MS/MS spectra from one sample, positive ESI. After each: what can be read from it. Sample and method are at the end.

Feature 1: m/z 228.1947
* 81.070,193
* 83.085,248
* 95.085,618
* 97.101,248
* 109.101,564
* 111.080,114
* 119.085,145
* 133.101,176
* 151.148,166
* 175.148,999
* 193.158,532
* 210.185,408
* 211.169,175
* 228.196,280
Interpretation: Ion formula C13H26NO2+; adduct and structure open. Estimated probability 1.00. Retention 12.4 min.
Peak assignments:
- m/z 81.070 C6H9+ (C7H17NO2 lost)
- m/z 83.085 C6H11+ (C7H15NO2 lost)
- m/z 95.085 C7H11+ (C6H15NO2 lost)
- m/z 97.101 C7H13+ (C6H13NO2 lost)
- m/z 109.101 C8H13+ (C5H13NO2 lost)
- m/z 111.080 C7H11O+ (C6H15NO lost)
- m/z 119.085 C9H11+ (C4H15NO2 lost)
- m/z 133.101 C10H13+ (C3H13NO2 lost)
- m/z 151.148 C11H19+ (C2H7NO2 lost)
- m/z 175.148 C13H19+ (2 H2O + NH3 lost)
- m/z 193.158 C13H21O+ (H2O + NH3 lost)
- m/z 210.185 C13H24NO+ (H2O lost)
- m/z 211.169 C13H23O2+ (NH3 lost)
- m/z 228.196 C13H26NO2+ (precursor)

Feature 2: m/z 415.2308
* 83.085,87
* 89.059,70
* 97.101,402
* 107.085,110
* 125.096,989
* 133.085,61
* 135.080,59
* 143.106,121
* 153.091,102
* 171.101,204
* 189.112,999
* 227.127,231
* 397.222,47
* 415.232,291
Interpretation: Ion formula C21H35O8+; adduct and structure open. Estimated probability 0.96. Retention 12.5 min.
Peak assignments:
- m/z 83.085 C6H11+
- m/z 89.059 C4H9O2+
- m/z 97.101 C7H13+
- m/z 107.085 C8H11+
- m/z 125.096 C8H13O+
- m/z 133.085 C6H13O3+
- m/z 135.080 C9H11O+
- m/z 143.106 C8H15O2+
- m/z 153.091 C9H13O2+
- m/z 171.101 C9H15O3+
- m/z 189.112 C9H17O4+
- m/z 227.127 C12H19O4+ (C9H16O4 lost)
- m/z 415.232 C21H35O8+ (precursor)

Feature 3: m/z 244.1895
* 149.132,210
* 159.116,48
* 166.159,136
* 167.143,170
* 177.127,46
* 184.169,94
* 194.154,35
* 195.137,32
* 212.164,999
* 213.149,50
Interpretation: Ion C13H26NO3+, likely [M+H]+ of C13H25NO3; structure open. Estimated probability 0.99. Retention 12.6 min.
Peak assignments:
- m/z 149.132 C11H17+ (C2H9NO3 lost)
- m/z 159.116 C12H15+ (CH11NO3 lost)
- m/z 166.159 C11H20N+ (C2H6O3 lost)
- m/z 167.143 C11H19O+ (C2H7NO2 lost)
- m/z 177.127 C12H17O+ (CH9NO2 lost)
- m/z 184.169 C11H22NO+ (C2H4O2 lost)
- m/z 212.164 C12H22NO2+ (CH4O lost)
- m/z 213.149 C12H21O3+ (CH5N lost)

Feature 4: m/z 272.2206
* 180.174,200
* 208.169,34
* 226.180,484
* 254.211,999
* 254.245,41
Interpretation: Ion formula C15H30NO3+; adduct and structure open. Estimated probability 1.00. Retention 12.9 min.
Peak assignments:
- m/z 180.174 C12H22N+ (C3H8O3 lost)
- m/z 226.180 C13H24NO2+ (C2H6O lost)
- m/z 254.211 C15H28NO2+ (H2O lost)

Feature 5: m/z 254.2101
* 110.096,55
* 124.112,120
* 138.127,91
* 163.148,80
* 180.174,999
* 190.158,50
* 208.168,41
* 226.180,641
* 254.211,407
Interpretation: Ion formula C15H28NO2+; adduct and structure open. Estimated probability 0.99. Retention 12.9 min.
Peak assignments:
- m/z 110.096 C7H12N+ (C8H16O2 lost)
- m/z 124.112 C8H14N+ (C7H14O2 lost)
- m/z 138.127 C9H16N+ (C6H12O2 lost)
- m/z 163.148 C12H19+ (C3H9NO2 lost)
- m/z 180.174 C12H22N+ (C3H6O2 lost)
- m/z 190.158 C13H20N+ (C2H8O2 lost)
- m/z 208.168 C13H22NO+ (C2H6O lost)
- m/z 226.180 C13H24NO2+ (C2H4 lost)
- m/z 254.211 C15H28NO2+ (precursor)

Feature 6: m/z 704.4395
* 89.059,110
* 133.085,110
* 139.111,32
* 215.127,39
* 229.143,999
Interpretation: Ion C32H66NO15+, likely [M+NH4]+ of C32H62O15; structure open. Estimated probability 0.91. Retention 13.2 min.
Peak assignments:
- m/z 89.059 C4H9O2+
- m/z 133.085 C6H13O3+
- m/z 229.143 C12H21O4+
Possible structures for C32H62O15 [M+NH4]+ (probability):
- O=C(O)CCCCCCCCC(=O)OCCOCCOCCOCCOCCOCCOCCOCCOCCOCCOCCO (in silico), p=0.12
- O=C(CCCCCCCCC(=O)OCCOCCOCCOCCOCCOCCO)OCCOCCOCCOCCOCCO (in silico), p=0.04
- other, p=0.84

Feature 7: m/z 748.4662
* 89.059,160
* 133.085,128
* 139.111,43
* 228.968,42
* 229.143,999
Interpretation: Ion C34H70NO16+, likely [M+NH4]+ of C34H66O16; structure open. Estimated probability 0.97. Retention 13.3 min.
Peak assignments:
- m/z 89.059 C4H9O2+
- m/z 133.085 C6H13O3+
- m/z 139.111 C9H15O+
- m/z 229.143 C12H21O4+
Possible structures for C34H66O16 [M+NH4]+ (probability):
- COC(=O)CCCCCCCC(=O)OCCOCCOCCOCCOCCOCCOCCOCCOCCOCCOCCOCCO (in silico), p=0.09
- O=C(O)CCCCCCCCC(=O)OCCOCCOCCOCCOCCOCCOCCOCCOCCOCCOCCOCCO (in silico), p=0.03
- other, p=0.88

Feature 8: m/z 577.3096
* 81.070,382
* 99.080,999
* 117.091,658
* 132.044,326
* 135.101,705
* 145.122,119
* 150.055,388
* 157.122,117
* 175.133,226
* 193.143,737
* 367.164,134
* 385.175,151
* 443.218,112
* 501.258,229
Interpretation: Formula C30H44N2O9 ([M+H]+), rings plus double bonds: 10. No structure assigned. Retention 13.3 min.
Peak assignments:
- m/z 81.070 C6H9+
- m/z 99.080 C6H11O+
- m/z 117.091 C6H13O2+
- m/z 132.044 C8H6NO+
- m/z 135.101 C6H15O3+
- m/z 145.122 C8H17O2+
- m/z 150.055 C8H8NO2+
- m/z 157.122 C9H17O2+
- m/z 175.133 C9H19O3+
- m/z 193.143 C9H21O4+
- m/z 385.175 C21H25N2O5+ (C9H20O4 lost)
- m/z 501.258 C27H37N2O7+ (C3H8O2 lost)

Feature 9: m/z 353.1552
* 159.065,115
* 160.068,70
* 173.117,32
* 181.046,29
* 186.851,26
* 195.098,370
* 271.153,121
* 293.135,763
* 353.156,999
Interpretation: Ion C16H26NaO7+, likely [M+Na]+ of C16H26O7; structure open. Estimated probability 0.97. Retention 13.7 min.
Peak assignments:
- m/z 159.065 C7H11O4+ (C9H15NaO3 lost)
- m/z 173.117 C9H17O3+ (C7H9NaO4 lost)
- m/z 195.098 C9H16NaO3+ (C7H10O4 lost)
- m/z 271.153 C14H23O5+ (C2H3NaO2 lost)
- m/z 293.135 C14H22NaO5+ (C2H4O2 lost)
- m/z 353.156 C16H26NaO7+ (precursor)

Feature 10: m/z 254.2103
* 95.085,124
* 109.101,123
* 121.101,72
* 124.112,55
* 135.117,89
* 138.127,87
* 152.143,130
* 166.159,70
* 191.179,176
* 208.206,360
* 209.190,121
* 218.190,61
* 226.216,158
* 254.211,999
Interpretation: Ion formula C15H28NO2+; adduct and structure open. Estimated probability 0.99. Retention 13.8 min.
Peak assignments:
- m/z 95.085 C7H11+ (C8H17NO2 lost)
- m/z 109.101 C8H13+ (C7H15NO2 lost)
- m/z 121.101 C9H13+ (C6H15NO2 lost)
- m/z 124.112 C8H14N+ (C7H14O2 lost)
- m/z 135.117 C10H15+ (C5H13NO2 lost)
- m/z 138.127 C9H16N+ (C6H12O2 lost)
- m/z 152.143 C10H18N+ (C5H10O2 lost)
- m/z 166.159 C11H20N+ (C4H8O2 lost)
- m/z 191.179 C14H23+ (CH5NO2 lost)
- m/z 208.206 C14H26N+ (CH2O2 lost)
- m/z 209.190 C14H25O+ (CH3NO lost)
- m/z 218.190 C15H24N+ (2 H2O lost)
- m/z 226.216 C14H28NO+ (CO lost)
- m/z 254.211 C15H28NO2+ (precursor)

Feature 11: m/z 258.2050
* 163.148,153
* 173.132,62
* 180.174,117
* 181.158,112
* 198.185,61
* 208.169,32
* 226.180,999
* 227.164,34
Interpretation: Ion C14H28NO3+, likely [M+H]+ of C14H27NO3; structure open. Estimated probability 0.97. Retention 14.1 min.
Peak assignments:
- m/z 163.148 C12H19+ (C2H9NO3 lost)
- m/z 173.132 C13H17+ (CH11NO3 lost)
- m/z 180.174 C12H22N+ (C2H6O3 lost)
- m/z 181.158 C12H21O+ (C2H7NO2 lost)
- m/z 198.185 C12H24NO+ (C2H4O2 lost)
- m/z 226.180 C13H24NO2+ (CH4O lost)
Possible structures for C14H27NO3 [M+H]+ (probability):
- COC(=O)CCCCCCCCCCCC(N)=O (in silico), p=0.09
- 14-amino-14-oxotetradecanoic acid, NC(=O)CCCCCCCCCCCCC(=O)O (in silico), p=0.03
- other, p=0.88

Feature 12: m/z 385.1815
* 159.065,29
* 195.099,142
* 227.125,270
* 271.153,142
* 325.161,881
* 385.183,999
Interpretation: Ion C17H30NaO8+, likely [M+Na]+ of C17H30O8; structure open. Estimated probability 0.99. Retention 14.5 min.
Peak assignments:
- m/z 195.099 C9H16NaO3+ (C8H14O5 lost)
- m/z 227.125 C10H20NaO4+ (C7H10O4 lost)
- m/z 271.153 C14H23O5+ (C3H7NaO3 lost)
- m/z 325.161 C15H26NaO6+ (C2H4O2 lost)
- m/z 385.183 C17H30NaO8+ (precursor)

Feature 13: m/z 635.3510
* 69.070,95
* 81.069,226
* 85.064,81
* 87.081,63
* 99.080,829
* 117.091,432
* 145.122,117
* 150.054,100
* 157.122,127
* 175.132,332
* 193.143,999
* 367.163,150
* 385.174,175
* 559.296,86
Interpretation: Ion C33H51N2O10+, likely [M+H]+ of C33H50N2O10; structure open. Likely class: Benzene and substituted derivatives. Estimated probability 0.92. Retention 14.6 min.
Peak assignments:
- m/z 69.070 C5H9+
- m/z 81.069 C6H9+
- m/z 85.064 C5H9O+
- m/z 87.081 C5H11O+
- m/z 99.080 C6H11O+
- m/z 117.091 C6H13O2+
- m/z 145.122 C8H17O2+
- m/z 150.054 C8H8NO2+
- m/z 157.122 C9H17O2+
- m/z 175.132 C9H19O3+
- m/z 193.143 C9H21O4+
- m/z 385.174 C21H25N2O5+

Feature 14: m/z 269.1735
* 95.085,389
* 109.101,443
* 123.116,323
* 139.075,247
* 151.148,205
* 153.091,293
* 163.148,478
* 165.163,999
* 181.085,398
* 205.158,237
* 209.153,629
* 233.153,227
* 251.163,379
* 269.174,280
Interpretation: Ion formula C15H25O4+; adduct and structure open. Estimated probability 0.99. Retention 14.6 min.
Peak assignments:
- m/z 95.085 C7H11+ (C8H14O4 lost)
- m/z 109.101 C8H13+ (C7H12O4 lost)
- m/z 123.116 C9H15+ (C6H10O4 lost)
- m/z 139.075 C8H11O2+ (C7H14O2 lost)
- m/z 151.148 C11H19+ (C4H6O4 lost)
- m/z 153.091 C9H13O2+ (C6H12O2 lost)
- m/z 163.148 C12H19+ (C3H6O4 lost)
- m/z 165.163 C12H21+ (C3H4O4 lost)
- m/z 181.085 C10H13O3+ (C5H12O lost)
- m/z 205.158 C14H21O+ (CH2O2 + H2O lost)
- m/z 209.153 C13H21O2+ (C2H4O2 lost)
- m/z 233.153 C15H21O2+ (2 H2O lost)
- m/z 251.163 C15H23O3+ (H2O lost)
- m/z 269.174 C15H25O4+ (precursor)

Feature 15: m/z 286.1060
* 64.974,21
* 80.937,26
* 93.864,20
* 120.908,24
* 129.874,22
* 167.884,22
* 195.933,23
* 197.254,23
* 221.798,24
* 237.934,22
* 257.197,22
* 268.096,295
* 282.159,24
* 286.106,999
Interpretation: Ion C16H16NO4+, likely [M+H]+ of C16H15NO4; structure open. Estimated probability 0.90. Retention 15.0 min.
Peak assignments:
- m/z 268.096 C16H14NO3+ (H2O lost)
- m/z 286.106 C16H16NO4+ (precursor)
Possible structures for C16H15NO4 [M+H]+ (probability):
- Coumarin 343, O=C(O)c1cc2cc3c4c(c2oc1=O)CCCN4CCC3, p=0.41
- other, p=0.59

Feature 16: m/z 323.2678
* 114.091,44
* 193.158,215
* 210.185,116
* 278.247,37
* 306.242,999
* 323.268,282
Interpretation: Ion formula C19H35N2O2+; adduct and structure open. Estimated probability 0.96. Retention 15.1 min.
Peak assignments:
- m/z 114.091 C6H12NO+
- m/z 193.158 C13H21O+ (C6H14N2O lost)
- m/z 210.185 C13H24NO+ (C6H11NO lost)
- m/z 306.242 C19H32NO2+ (NH3 lost)
- m/z 323.268 C19H35N2O2+ (precursor)

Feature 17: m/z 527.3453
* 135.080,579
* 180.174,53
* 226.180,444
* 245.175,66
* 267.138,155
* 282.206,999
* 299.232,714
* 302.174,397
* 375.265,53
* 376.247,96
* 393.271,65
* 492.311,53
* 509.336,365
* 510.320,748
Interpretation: Ion formula C31H47N2O5+; adduct and structure open. Estimated probability 1.00. Retention 15.3 min.
Peak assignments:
- m/z 135.080 C9H11O+
- m/z 180.174 C12H22N+
- m/z 226.180 C13H24NO2+
- m/z 245.175 C13H25O4+
- m/z 267.138 C18H19O2+
- m/z 282.206 C16H28NO3+
- m/z 299.232 C16H31N2O3+
- m/z 302.174 C18H24NO3+
- m/z 376.247 C22H34NO4+ (C9H13NO lost)
- m/z 509.336 C31H45N2O4+ (H2O lost)
- m/z 510.320 C31H44NO5+ (NH3 lost)

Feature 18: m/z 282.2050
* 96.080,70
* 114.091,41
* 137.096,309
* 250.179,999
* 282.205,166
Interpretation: Ion formula C16H28NO3+; adduct and structure open. Estimated probability 0.99. Retention 15.3 min.
Peak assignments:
- m/z 96.080 C6H10N+ (C10H18O3 lost)
- m/z 114.091 C6H12NO+ (C10H16O2 lost)
- m/z 137.096 C9H13O+ (C7H15NO2 lost)
- m/z 250.179 C15H24NO2+ (CH4O lost)
- m/z 282.205 C16H28NO3+ (precursor)

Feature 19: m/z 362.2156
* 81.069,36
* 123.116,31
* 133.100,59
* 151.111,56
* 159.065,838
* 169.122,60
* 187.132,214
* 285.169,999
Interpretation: Ion formula C17H32NO7+; adduct and structure open. Estimated probability 1.00. Retention 15.3 min.
Peak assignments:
- m/z 133.100 C10H13+
- m/z 151.111 C10H15O+
- m/z 159.065 C7H11O4+
- m/z 169.122 C10H17O2+ (C7H15NO5 lost)
- m/z 187.132 C10H19O3+ (C7H13NO4 lost)
- m/z 285.169 C15H25O5+ (C2H7NO2 lost)

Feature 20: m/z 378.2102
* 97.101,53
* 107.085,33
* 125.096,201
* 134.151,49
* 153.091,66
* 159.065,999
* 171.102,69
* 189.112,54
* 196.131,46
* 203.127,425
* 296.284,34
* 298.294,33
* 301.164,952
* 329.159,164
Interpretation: Ion C17H32NO8+, likely [M+NH4]+ of C17H28O8; structure open. Estimated probability 0.99. Retention 15.5 min.
Peak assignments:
- m/z 97.101 C7H13+
- m/z 125.096 C8H13O+
- m/z 153.091 C9H13O2+
- m/z 159.065 C7H11O4+
- m/z 189.112 C9H17O4+ (C8H15NO4 lost)
- m/z 203.127 C10H19O4+ (C7H13NO4 lost)
- m/z 301.164 C15H25O6+ (C2H7NO2 lost)
- m/z 329.159 C16H25O7+ (CH7NO lost)
Possible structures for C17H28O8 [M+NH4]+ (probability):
- COC(=O)CCCCCCCC(=O)OC(COC(C)=O)COC(C)=O (in silico), p=0.12
- COC(=O)CCCCCCCC(=O)OCC(COC(C)=O)OC(C)=O (in silico), p=0.03
- other, p=0.85

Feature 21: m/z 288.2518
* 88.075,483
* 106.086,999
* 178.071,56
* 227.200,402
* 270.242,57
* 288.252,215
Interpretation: Putatively Lauryl diethanolamide (C16H33NO3, [M+H]+): CCCCCCCCCCCC(=O)N(CCO)CCO Chain, branch and double-bond positions are not determined. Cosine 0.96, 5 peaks. Retention 15.9 min.
Peak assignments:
- m/z 88.075 C4H10NO+
- m/z 106.086 C4H12NO2+ (C12H22O lost)
- m/z 227.200 C14H27O2+ (C2H7NO lost)
- m/z 270.242 C16H32NO2+ (H2O lost)
- m/z 288.252 C16H34NO3+ (precursor)

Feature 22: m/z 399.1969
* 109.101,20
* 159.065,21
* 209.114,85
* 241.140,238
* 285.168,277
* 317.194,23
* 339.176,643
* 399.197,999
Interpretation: Ion C18H32NaO8+, likely [M+Na]+ of C18H32O8; structure open. Likely class: Glycerolipids. Estimated probability 1.00. Retention 16.0 min.
Peak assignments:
- m/z 209.114 C10H18NaO3+ (C8H14O5 lost)
- m/z 241.140 C11H22NaO4+ (C7H10O4 lost)
- m/z 285.168 C15H25O5+ (C3H7NaO3 lost)
- m/z 339.176 C16H28NaO6+ (C2H4O2 lost)
- m/z 399.197 C18H32NaO8+ (precursor)
Possible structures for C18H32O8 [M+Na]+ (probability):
- COC(CCCCCCCC(=O)OC(COC(C)=O)COC(C)=O)OC (in silico), p=0.09
- COC(CCCCCCCC(=O)OCC(COC(C)=O)OC(C)=O)OC (in silico), p=0.06
- other, p=0.85

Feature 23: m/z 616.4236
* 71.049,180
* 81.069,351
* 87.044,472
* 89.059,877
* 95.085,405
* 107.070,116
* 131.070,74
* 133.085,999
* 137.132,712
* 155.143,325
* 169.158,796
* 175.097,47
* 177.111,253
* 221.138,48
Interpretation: Ion C29H62NO12+, likely [M+NH4]+ of C29H58O12; structure open. Estimated probability 0.91. Retention 16.3 min.
Peak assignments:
- m/z 71.049 C4H7O+
- m/z 81.069 C6H9+
- m/z 87.044 C4H7O2+
- m/z 89.059 C4H9O2+
- m/z 95.085 C7H11+
- m/z 107.070 C4H11O3+
- m/z 131.070 C6H11O3+
- m/z 133.085 C6H13O3+
- m/z 137.132 C10H17+
- m/z 155.143 C10H19O+
- m/z 169.158 C11H21O+
- m/z 175.097 C8H15O4+
- m/z 177.111 C8H17O4+
- m/z 221.138 C10H21O5+

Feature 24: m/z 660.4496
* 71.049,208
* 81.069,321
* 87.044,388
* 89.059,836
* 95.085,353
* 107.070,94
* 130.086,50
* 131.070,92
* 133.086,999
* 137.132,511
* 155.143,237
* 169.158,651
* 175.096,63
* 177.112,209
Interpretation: Ion C31H66NO13+, likely [M+NH4]+ of C31H62O13; structure open. Estimated probability 0.97. Retention 16.4 min.
Peak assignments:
- m/z 71.049 C4H7O+
- m/z 81.069 C6H9+
- m/z 87.044 C4H7O2+
- m/z 89.059 C4H9O2+
- m/z 95.085 C7H11+
- m/z 107.070 C4H11O3+
- m/z 131.070 C6H11O3+
- m/z 133.086 C6H13O3+
- m/z 137.132 C10H17+
- m/z 155.143 C10H19O+
- m/z 169.158 C11H21O+
- m/z 175.096 C8H15O4+
- m/z 177.112 C8H17O4+

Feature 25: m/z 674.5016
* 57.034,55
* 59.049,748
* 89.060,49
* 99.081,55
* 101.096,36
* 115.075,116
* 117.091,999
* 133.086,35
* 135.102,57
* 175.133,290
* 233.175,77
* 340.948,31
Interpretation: Best structure, with high confidence: PPG (11), CC(O)COC(C)COC(C)COC(C)COC(C)COC(C)COC(C)COC(C)COC(C)COC(C)COC(C)CO (C33H68O12, [M+NH4]+). Likely class: Organooxygen compounds. Estimated probability 0.92. Retention 16.5 min.
Peak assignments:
- m/z 57.034 C3H5O+
- m/z 59.049 C3H7O+
- m/z 89.060 C4H9O2+ (*COC(C)CO)
- m/z 99.081 C6H11O+
- m/z 115.075 C6H11O2+
- m/z 117.091 C6H13O2+
- m/z 135.102 C6H15O3+
- m/z 175.133 C9H19O3+
- m/z 233.175 C12H25O4+
Possible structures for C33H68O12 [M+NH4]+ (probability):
- PPG (11), CC(O)COC(C)COC(C)COC(C)COC(C)COC(C)COC(C)COC(C)COC(C)COC(C)COC(C)CO, p=0.92
- other, p=0.08

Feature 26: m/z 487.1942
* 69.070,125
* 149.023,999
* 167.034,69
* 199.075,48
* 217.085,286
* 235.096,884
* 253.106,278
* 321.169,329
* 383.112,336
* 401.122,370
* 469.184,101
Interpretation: Ion formula C26H31O9+; adduct and structure open. Estimated probability 0.94. Retention 16.9 min.
Peak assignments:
- m/z 69.070 C5H9+
- m/z 149.023 C8H5O3+
- m/z 167.034 C8H7O4+
- m/z 199.075 C13H11O2+
- m/z 217.085 C13H13O3+
- m/z 235.096 C13H15O4+
- m/z 253.106 C13H17O5+
- m/z 321.169 C18H25O5+ (C8H6O4 lost)
- m/z 383.112 C21H19O7+ (C5H12O2 lost)
- m/z 401.122 C21H21O8+ (C5H10O lost)
- m/z 469.184 C26H29O8+ (H2O lost)

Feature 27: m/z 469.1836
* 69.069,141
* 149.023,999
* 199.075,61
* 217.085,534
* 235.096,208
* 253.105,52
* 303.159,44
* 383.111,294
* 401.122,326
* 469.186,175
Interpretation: Tentative composition C26H29O8+. Estimated probability 0.58. Retention 16.9 min.
Peak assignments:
- m/z 69.069 C5H9+
- m/z 149.023 C8H5O3+
- m/z 199.075 C13H11O2+
- m/z 217.085 C13H13O3+
- m/z 235.096 C13H15O4+
- m/z 303.159 C18H23O4+ (C8H6O4 lost)
- m/z 383.111 C21H19O7+ (C5H10O lost)
- m/z 401.122 C21H21O8+ (C5H8 lost)
- m/z 469.186 C26H29O8+ (precursor)

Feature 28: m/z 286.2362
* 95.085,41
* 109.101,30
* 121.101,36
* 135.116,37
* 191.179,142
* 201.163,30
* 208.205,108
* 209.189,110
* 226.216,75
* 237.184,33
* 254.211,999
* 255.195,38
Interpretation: Ion C16H32NO3+, likely [M+H]+ of C16H31NO3; structure open. Estimated probability 0.98. Retention 17.0 min.
Peak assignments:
- m/z 95.085 C7H11+ (C9H21NO3 lost)
- m/z 191.179 C14H23+ (C2H9NO3 lost)
- m/z 208.205 C14H26N+ (C2H6O3 lost)
- m/z 209.189 C14H25O+ (C2H7NO2 lost)
- m/z 226.216 C14H28NO+ (C2H4O2 lost)
- m/z 254.211 C15H28NO2+ (CH4O lost)

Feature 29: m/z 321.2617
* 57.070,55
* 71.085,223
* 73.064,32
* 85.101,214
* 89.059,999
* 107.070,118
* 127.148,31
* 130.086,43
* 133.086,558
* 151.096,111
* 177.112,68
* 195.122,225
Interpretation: Ion C17H37O5+, likely [M+H]+ of C17H36O5; structure open. Estimated probability 0.98. Retention 17.1 min.
Peak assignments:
- m/z 57.070 C4H9+
- m/z 71.085 C5H11+
- m/z 85.101 C6H13+
- m/z 107.070 C4H11O3+
- m/z 151.096 C6H15O4+ (C11H22O lost)
- m/z 195.122 C8H19O5+ (C9H18 lost)
Possible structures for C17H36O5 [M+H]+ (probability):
- 2-[2-[2-(2-nonoxyethoxy)ethoxy]ethoxy]ethanol, CCCCCCCCCOCCOCCOCCOCCO, p=0.49
- 2-[2-[2-[2-(7-methyloctoxy)ethoxy]ethoxy]ethoxy]ethanol, CC(C)CCCCCCOCCOCCOCCOCCO, p=0.04
- 2-[2-[2-[2-(2-methyloctoxy)ethoxy]ethoxy]ethoxy]ethanol, CCCCCCC(C)COCCOCCOCCOCCO, p=0.04
- 2-[2-[2-[2-(3-methyloctoxy)ethoxy]ethoxy]ethoxy]ethanol, CCCCCC(C)CCOCCOCCOCCOCCO, p=0.04
- 2-[2-[2-[2-(6-methyloctoxy)ethoxy]ethoxy]ethoxy]ethanol, CCC(C)CCCCCOCCOCCOCCOCCO, p=0.03
- other, p=0.36

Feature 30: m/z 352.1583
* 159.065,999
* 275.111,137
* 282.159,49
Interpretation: Ion C14H26NO9+, likely [M+NH4]+ of C14H22O9; structure open. Estimated probability 0.99. Retention 17.3 min.
Peak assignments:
- m/z 159.065 C7H11O4+ (C7H15NO5 lost)
- m/z 275.111 C12H19O7+ (C2H7NO2 lost)
Possible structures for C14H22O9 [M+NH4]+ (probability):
- [2-acetyloxy-3-(2,3-diacetyloxypropoxy)propyl] acetate, CC(=O)OCC(COCC(COC(C)=O)OC(C)=O)OC(C)=O, p=0.45
- CC(=O)OCC(COC(C)=O)OC(COC(C)=O)COC(C)=O, p=0.13
- CC(=O)OCC(COC(C)=O)OCC(COC(C)=O)OC(C)=O, p=0.09
- other, p=0.33

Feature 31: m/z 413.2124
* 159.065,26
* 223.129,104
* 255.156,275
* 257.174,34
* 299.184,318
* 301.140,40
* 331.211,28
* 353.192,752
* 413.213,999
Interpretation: Ion C19H34NaO8+, likely [M+Na]+ of C19H34O8; structure open. Estimated probability 0.98. Retention 17.4 min.
Peak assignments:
- m/z 223.129 C11H20NaO3+ (C8H14O5 lost)
- m/z 255.156 C12H24NaO4+ (C7H10O4 lost)
- m/z 257.174 C14H25O4+ (C5H9NaO4 lost)
- m/z 299.184 C16H27O5+ (C3H7NaO3 lost)
- m/z 353.192 C17H30NaO6+ (C2H4O2 lost)
- m/z 413.213 C19H34NaO8+ (precursor)
Possible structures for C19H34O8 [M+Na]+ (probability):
- COC(CCCCCCCCC(=O)OC(COC(C)=O)COC(C)=O)OC (in silico), p=0.16
- COC(CCCCCCCCC(=O)OCC(COC(C)=O)OC(C)=O)OC (in silico), p=0.03
- other, p=0.81

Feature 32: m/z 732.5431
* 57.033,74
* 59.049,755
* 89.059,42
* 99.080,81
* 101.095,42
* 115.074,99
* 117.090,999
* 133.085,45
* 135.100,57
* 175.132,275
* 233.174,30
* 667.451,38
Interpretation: Best structure, with high confidence: PPG (12), CC(O)COC(C)COC(C)COC(C)COC(C)COC(C)COC(C)COC(C)COC(C)COC(C)COC(C)COC(C)CO (C36H74O13, [M+NH4]+). Estimated probability 0.92. Retention 17.4 min.
Peak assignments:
- m/z 57.033 C3H5O+
- m/z 59.049 C3H7O+
- m/z 89.059 C4H9O2+ (*COC(C)CO)
- m/z 99.080 C6H11O+
- m/z 101.095 C6H13O+
- m/z 115.074 C6H11O2+
- m/z 117.090 C6H13O2+
- m/z 133.085 C6H13O3+
- m/z 135.100 C6H15O3+
- m/z 175.132 C9H19O3+
Possible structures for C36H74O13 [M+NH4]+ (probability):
- PPG (12), CC(O)COC(C)COC(C)COC(C)COC(C)COC(C)COC(C)COC(C)COC(C)COC(C)COC(C)COC(C)CO, p=0.92
- other, p=0.08

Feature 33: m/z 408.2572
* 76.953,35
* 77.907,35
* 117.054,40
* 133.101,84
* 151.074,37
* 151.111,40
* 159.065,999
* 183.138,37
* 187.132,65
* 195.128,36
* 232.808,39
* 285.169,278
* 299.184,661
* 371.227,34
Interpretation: Ion C19H38NO8+, likely [M+NH4]+ of C19H34O8; structure open. This ion alone may not settle the call. Estimated probability 0.91. Retention 17.4 min.
Peak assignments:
- m/z 133.101 C10H13+
- m/z 151.111 C10H15O+
- m/z 159.065 C7H11O4+
- m/z 187.132 C10H19O3+
- m/z 299.184 C16H27O5+ (C3H11NO3 lost)

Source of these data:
Mass spectrometer: LTQ Orbitrap Elite
Run type: blank
Title: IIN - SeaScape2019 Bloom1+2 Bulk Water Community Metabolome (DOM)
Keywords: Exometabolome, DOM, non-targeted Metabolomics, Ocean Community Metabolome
